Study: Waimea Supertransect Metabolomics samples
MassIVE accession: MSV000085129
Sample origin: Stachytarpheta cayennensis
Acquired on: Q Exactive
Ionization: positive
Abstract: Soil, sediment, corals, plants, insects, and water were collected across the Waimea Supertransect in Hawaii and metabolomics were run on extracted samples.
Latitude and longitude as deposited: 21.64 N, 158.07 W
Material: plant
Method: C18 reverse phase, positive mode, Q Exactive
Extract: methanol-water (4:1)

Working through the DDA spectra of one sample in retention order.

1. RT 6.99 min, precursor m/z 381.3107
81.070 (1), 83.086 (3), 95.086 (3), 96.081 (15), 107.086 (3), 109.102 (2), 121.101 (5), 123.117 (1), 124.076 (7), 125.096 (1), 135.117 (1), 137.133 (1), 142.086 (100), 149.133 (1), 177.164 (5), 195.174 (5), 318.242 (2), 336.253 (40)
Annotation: Main product ions: 336.253 C20H34NO3+, 142.086 C7H12NO2+, 124.076 C7H10NO+, 96.081 C6H10N+. The ion is C22H41N2O3+. Confidence 0.91.

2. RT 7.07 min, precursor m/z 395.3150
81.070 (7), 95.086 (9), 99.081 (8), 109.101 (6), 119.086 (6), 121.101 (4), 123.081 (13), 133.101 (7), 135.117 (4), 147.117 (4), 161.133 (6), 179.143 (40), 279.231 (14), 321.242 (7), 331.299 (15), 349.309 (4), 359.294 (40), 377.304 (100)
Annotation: Main product ions: 377.304 C24H41O3+, 359.294 C24H39O2+, 279.231 C18H31O2+, 179.143 C12H19O+. Likely formula C24H42O4 ([M+H]+, ion C24H43O4+). Confidence 0.77.

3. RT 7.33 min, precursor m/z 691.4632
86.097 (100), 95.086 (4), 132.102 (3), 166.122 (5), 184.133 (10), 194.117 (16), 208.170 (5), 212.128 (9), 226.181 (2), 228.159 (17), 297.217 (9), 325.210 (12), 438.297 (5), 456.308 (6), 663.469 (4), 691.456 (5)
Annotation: Main product ions: 228.159 C12H22NO3+, 194.117 C11H16NO2+, 184.133 C10H18NO2+, 86.097 C5H12N+. Likely formula C37H62N4O8 ([M+H]+, ion C37H63N4O8+). Likely class: Peptidomimetics. Confidence 0.93.
Candidates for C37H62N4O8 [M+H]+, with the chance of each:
Veraguamide G, C=CCCCC1OC(=O)C(C(C)C)N(C)C(=O)C2CCCN2C(=O)C(C(C)CC)OC(=O)C(C(C)C)N(C)C(=O)C(C(C)C)N=C(O)C1C: 0.30
something else: 0.70

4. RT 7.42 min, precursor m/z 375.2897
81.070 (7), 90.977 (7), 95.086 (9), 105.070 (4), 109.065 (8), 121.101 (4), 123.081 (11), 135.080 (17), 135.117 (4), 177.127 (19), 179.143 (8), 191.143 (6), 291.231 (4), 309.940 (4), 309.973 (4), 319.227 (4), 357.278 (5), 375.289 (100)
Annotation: Assigned ions: 177.127 C12H17O+, 135.080 C9H11O+, 123.081 C8H11O+, 95.086 C7H11+. Ion formula probably C24H39O3+. Confidence 0.87.

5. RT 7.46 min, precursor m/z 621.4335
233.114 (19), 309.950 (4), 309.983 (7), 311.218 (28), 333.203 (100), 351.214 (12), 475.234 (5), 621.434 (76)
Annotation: Not annotated.

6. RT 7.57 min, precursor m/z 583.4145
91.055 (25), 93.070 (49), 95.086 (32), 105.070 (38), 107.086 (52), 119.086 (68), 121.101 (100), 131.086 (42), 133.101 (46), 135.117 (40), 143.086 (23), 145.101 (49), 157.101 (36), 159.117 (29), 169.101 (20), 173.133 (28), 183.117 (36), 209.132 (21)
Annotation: Fragments: 145.101 C11H13+, 133.101 C10H13+, 121.101 C9H13+, 119.086 C9H11+, 107.086 C8H11+, 93.070 C7H9+. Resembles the [M+H]+ spectrum of Antheraxanthin (CC(C=CC=C(C)C=CC1=C(C)CC(O)CC1(C)C)=CC=CC=C(C)C=CC=C(C)C=CC12OC1(C)CC(O)CC2(C)C, m/z 585.4302); the precursor differs by -H2. 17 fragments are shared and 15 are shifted. Formula C40H54O3, [M+H]+. Treat the relationship as a lead only.

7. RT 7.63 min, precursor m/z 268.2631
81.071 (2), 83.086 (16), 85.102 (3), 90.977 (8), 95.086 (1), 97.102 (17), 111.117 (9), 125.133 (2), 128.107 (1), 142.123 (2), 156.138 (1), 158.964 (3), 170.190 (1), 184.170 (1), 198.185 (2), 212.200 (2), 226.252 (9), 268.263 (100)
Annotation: Peaks explained: 226.252 C15H32N+, 97.102 C7H13+, 83.086 C6H11+. Likely formula C17H33NO ([M+H]+, ion C17H34NO+). Confidence 0.82.
Candidates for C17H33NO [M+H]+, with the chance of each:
N-[(E)-pentadec-2-enyl]acetamide, CCCCCCCCCCCCC=CCNC(C)=O: 0.30
something else: 0.70

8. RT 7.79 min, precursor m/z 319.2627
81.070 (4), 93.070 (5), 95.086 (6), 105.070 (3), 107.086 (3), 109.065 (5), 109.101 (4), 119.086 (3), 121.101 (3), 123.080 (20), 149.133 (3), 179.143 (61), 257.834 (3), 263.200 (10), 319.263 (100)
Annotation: Peaks explained: 263.200 C17H27O2+, 179.143 C12H19O+, 123.080 C8H11O+, 109.065 C7H9O+, 95.086 C7H11+, 93.070 C7H9+. Ion formula probably C21H35O2+. Confidence 0.89.
Candidates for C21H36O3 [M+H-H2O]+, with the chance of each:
10-(3,4-dimethyl-5-pentylfuran-2-yl)-decanoic acid, CCCCCc1oc(CCCCCCCCCC(=O)O)c(C)c1C: 0.26
3-Methyl-5-pentyl-2-furanundecanoic acid, CCCCCc1cc(C)c(CCCCCCCCCCC(=O)O)o1: 0.05
something else: 0.69

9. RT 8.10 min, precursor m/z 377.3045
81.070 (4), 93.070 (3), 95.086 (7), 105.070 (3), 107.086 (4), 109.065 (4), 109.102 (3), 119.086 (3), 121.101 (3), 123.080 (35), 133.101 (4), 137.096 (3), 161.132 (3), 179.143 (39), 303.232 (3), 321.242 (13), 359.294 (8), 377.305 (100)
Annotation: Peaks explained: 321.242 C20H33O3+, 179.143 C12H19O+, 123.080 C8H11O+. The ion is C24H41O3+. Confidence 0.99.

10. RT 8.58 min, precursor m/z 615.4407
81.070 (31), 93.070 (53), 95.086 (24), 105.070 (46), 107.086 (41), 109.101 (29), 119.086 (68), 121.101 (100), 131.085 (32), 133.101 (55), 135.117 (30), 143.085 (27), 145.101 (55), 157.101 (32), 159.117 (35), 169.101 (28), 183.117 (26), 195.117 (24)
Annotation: Assigned ions: 121.101 C9H13+, 119.086 C9H11+. The ion is C41H59O4+. Likely class: Prenol lipids. Confidence 0.93.
